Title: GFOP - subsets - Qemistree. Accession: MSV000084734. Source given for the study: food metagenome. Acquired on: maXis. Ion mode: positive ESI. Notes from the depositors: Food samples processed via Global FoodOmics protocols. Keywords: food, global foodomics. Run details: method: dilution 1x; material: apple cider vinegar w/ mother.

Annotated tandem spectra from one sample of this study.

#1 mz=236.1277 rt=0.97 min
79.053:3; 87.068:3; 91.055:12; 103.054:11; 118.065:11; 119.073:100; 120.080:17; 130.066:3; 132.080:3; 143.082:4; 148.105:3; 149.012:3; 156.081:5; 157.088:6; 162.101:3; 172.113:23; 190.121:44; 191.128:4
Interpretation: C13H18NO3+; most likely C13H17NO3 as [M+H]+. No structure assigned.
Ranked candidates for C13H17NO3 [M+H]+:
  CC(=O)C(C)NC(Cc1ccccc1)C(=O)O (in silico): 19%
  not listed: 81%
Assigned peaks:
  91.055 C7H7+
  103.054 C8H7+
  118.065 C8H8N+
  119.073 C8H9N+•
  120.080 C8H10N+
  156.081 C11H10N+ (C2H8O3 lost)
  172.113 C12H14N+ (CH2O2 + H2O lost)
  190.121 C12H16NO+ (CH2O2 lost)

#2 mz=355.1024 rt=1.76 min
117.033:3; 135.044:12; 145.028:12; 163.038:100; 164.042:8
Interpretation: [M+H]+, C16H18O9, O=C(C=Cc1ccc(O)c(O)c1)OC1CC(O)(C(=O)O)CC(O)C1O, Chlorogenic Acid [level 2] Alternative with the same formula: Cryptochlorogenic acid (O=C(C=Cc1ccc(O)c(O)c1)OC1C(O)CC(O)(C(=O)O)CC1O).
Assigned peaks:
  117.033 C8H5O+
  135.044 C8H7O2+
  145.028 C9H5O2+
  163.038 C9H7O3+

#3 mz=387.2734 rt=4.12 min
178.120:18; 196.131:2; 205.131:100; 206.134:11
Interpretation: Ion formula C20H36N4NaO2+; adduct and structure open.
Assigned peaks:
  178.120 C9H17NNaO+
  205.131 C10H18N2NaO+

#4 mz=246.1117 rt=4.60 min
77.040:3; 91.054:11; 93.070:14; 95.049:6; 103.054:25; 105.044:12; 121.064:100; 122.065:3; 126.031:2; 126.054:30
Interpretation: Ion formula C14H16NO3+; adduct and structure open.
Assigned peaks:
  91.054 C7H7+
  93.070 C7H9+
  95.049 C6H7O+
  103.054 C8H7+
  121.064 C8H9O+
  126.054 C6H8NO2+

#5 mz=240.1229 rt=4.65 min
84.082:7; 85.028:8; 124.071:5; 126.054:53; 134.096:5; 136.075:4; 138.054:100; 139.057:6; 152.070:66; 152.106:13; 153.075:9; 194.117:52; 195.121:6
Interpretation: C12H18NO4+; most likely C12H17NO4 as [M+H]+. No structure assigned.
Ranked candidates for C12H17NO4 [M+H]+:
  Cc1c(O)c(=O)ccn1C(CC(C)C)C(=O)O: 14%
  Cc1cc(O)cc(=O)n1C(CC(C)C)C(=O)O: 10%
  CCC(C)C(C(=O)O)n1ccc(=O)c(O)c1C: 4%
  not listed: 72%
Assigned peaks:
  85.028 C4H5O2+
  126.054 C6H8NO2+
  134.096 C9H12N+
  136.075 C8H10NO+
  138.054 C7H8NO2+
  152.070 C8H10NO2+ (C4H8O2 lost)
  152.106 C9H14NO+ (C3H4O3 lost)
  194.117 C11H16NO2+ (CH2O2 lost)

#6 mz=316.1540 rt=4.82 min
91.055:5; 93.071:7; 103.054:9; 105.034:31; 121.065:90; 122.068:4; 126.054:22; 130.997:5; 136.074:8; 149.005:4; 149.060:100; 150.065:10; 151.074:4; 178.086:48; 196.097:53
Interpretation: C18H22NO4+; most likely C18H21NO4 as [M+H]+. No structure assigned.
Assigned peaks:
  91.055 C7H7+
  103.054 C8H7+
  105.034 C7H5O+
  121.065 C8H9O+
  126.054 C6H8NO2+
  149.060 C9H9O2+
  178.086 C10H12NO2+
  196.097 C10H14NO3+

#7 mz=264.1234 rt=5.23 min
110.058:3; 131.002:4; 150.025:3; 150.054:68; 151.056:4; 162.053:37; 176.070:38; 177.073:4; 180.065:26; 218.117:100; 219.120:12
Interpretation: C14H18NO4+; most likely C14H17NO4 as [M+H]+. No structure assigned.
Assigned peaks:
  150.054 C8H8NO2+
  176.070 C10H10NO2+ (C4H8O2 lost)
  180.065 C9H10NO3+ (C5H8O lost)
  218.117 C13H16NO2+ (CH2O2 lost)

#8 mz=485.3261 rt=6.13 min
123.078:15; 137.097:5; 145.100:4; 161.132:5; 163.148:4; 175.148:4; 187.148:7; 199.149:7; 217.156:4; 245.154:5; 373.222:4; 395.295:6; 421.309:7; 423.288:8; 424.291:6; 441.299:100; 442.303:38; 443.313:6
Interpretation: Ion formula C30H45O5+; adduct and structure open.
Ranked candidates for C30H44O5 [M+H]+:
  CC1(C(=O)O)CCC2(C)CCC3(C)C(=CC(=O)C4C5(C)CCC(=O)OC(C)(C)C5CCC43C)C2C1: 9%
  CC1(C(=O)O)CCC2(C)CCC3(C)C(CC(=O)C4C5(C)C=C(O)C(=O)C(C)(C)C5CCC43C)C2C1: 5%
  not listed: 86%
Assigned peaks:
  161.132 C12H17+
  163.148 C12H19+
  175.148 C13H19+
  187.148 C14H19+
  199.149 C15H19+
  245.154 C16H21O2+
  395.295 C27H39O2+ (C3H6O3 lost)
  421.309 C29H41O2+ (CH2O2 + H2O lost)
  423.288 C28H39O3+ (C2H6O2 lost)
  441.299 C28H41O4+ (C2H4O lost)
  443.313 C28H43O4+ (C2H2O lost)

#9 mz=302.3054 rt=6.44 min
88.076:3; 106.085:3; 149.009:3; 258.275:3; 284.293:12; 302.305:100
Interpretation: C18H40NO2+; most likely C18H39NO2 as [M+H]+. No structure assigned.
Ranked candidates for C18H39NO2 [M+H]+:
  2,2'-(Tetradecylimino)diethanol, CCCCCCCCCCCCCCN(CCO)CCO: 40%
  not listed: 60%
Assigned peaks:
  88.076 C4H10NO+
  106.085 C4H12NO2+
  284.293 C18H38NO+ (H2O lost)
  302.305 C18H40NO2+ (precursor)

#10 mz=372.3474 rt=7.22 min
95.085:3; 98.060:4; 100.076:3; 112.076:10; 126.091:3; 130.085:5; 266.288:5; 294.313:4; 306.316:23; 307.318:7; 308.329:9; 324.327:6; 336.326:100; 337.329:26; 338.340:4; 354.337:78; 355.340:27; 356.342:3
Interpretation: C22H46NO3+; most likely C22H45NO3 as [M+H]+. No structure assigned.
Assigned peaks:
  98.060 C5H8NO+
  112.076 C6H10NO+
  306.316 C21H40N+ (CH6O3 lost)
  324.327 C21H42NO+ (CH4O2 lost)
  336.326 C22H42NO+ (2 H2O lost)
  354.337 C22H44NO2+ (H2O lost)

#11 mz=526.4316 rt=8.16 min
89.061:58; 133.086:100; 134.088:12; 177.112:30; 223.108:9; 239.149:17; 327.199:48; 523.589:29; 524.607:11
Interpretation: C27H60NO8+; most likely C27H56O8 as [M+NH4]+. No structure assigned. Likely class: Organooxygen compounds.
Ranked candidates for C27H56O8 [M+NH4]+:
  CCCCCCCCCCCCCOCCOCCOCCOCCOCCOCCOCCO: 19%
  CCCCCCCCCCCC(C)OCCOCCOCCOCCOCCOCCOCCO (in silico): 10%
  not listed: 71%
Assigned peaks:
  239.149 C10H23O6+
  327.199 C14H31O8+

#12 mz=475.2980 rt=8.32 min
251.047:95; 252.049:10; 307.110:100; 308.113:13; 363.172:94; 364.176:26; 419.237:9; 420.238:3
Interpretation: C28H44O4P+; most likely C28H43O4P as [M+H]+. No structure assigned. Likely class: Organic phosphoric acids and derivatives.
Ranked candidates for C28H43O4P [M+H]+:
  bis(2,4-ditert-butylphenyl) hydrogen phosphate, CC(C)(C)c1ccc(OP(=O)(O)Oc2ccc(C(C)(C)C)cc2C(C)(C)C)c(C(C)(C)C)c1: 30%
  bis(2,6-ditert-butylphenyl) hydrogen phosphate, CC(C)(C)c1cccc(C(C)(C)C)c1OP(=O)(O)Oc1c(C(C)(C)C)cccc1C(C)(C)C: 7%
  CC(C)(C)CC(C)(C)c1ccc(OP(=O)(O)Oc2ccc(C(C)(C)CC(C)(C)C)cc2)cc1: 4%
  bis(3,5-ditert-butylphenyl) hydrogen phosphate, CC(C)(C)c1cc(OP(=O)(O)Oc2cc(C(C)(C)C)cc(C(C)(C)C)c2)cc(C(C)(C)C)c1: 3%
  not listed: 56%
Assigned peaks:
  251.047 C12H12O4P+
  307.110 C16H20O4P+
  363.172 C20H28O4P+
  419.237 C24H36O4P+ (C4H8 lost)

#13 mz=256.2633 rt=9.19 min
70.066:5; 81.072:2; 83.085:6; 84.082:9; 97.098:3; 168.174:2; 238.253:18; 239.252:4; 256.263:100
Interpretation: C16H34NO+; most likely C16H33NO as [M+H]+. No structure assigned.
Assigned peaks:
  70.066 C4H8N+
  83.085 C6H11+
  84.082 C5H10N+
  168.174 C11H22N+ (C5H12O lost)
  238.253 C16H32N+ (H2O lost)
  256.263 C16H34NO+ (precursor)

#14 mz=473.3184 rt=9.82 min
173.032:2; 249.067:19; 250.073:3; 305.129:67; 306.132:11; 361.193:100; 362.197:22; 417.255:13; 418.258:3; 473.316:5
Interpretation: C29H46O3P+; most likely C29H45O3P as [M+H]+. No structure assigned.
Ranked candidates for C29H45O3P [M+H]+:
  CC(C)(C)c1ccc(OP(C)(=O)Oc2ccc(C(C)(C)C)cc2C(C)(C)C)c(C(C)(C)C)c1: 25%
  bis(2,4-ditert-butylphenyl) methyl phosphite, COP(Oc1ccc(C(C)(C)C)cc1C(C)(C)C)Oc1ccc(C(C)(C)C)cc1C(C)(C)C: 14%
  Cc1cc(C(C)(C)C)c(OP(O)Oc2ccc(C(C)(C)C)cc2C(C)(C)C)c(C(C)(C)C)c1: 11%
  not listed: 50%
Assigned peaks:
  249.067 C13H14O3P+
  305.129 C17H22O3P+
  361.193 C21H30O3P+
  417.255 C25H38O3P+ (C4H8 lost)
  473.316 C29H46O3P+ (precursor)
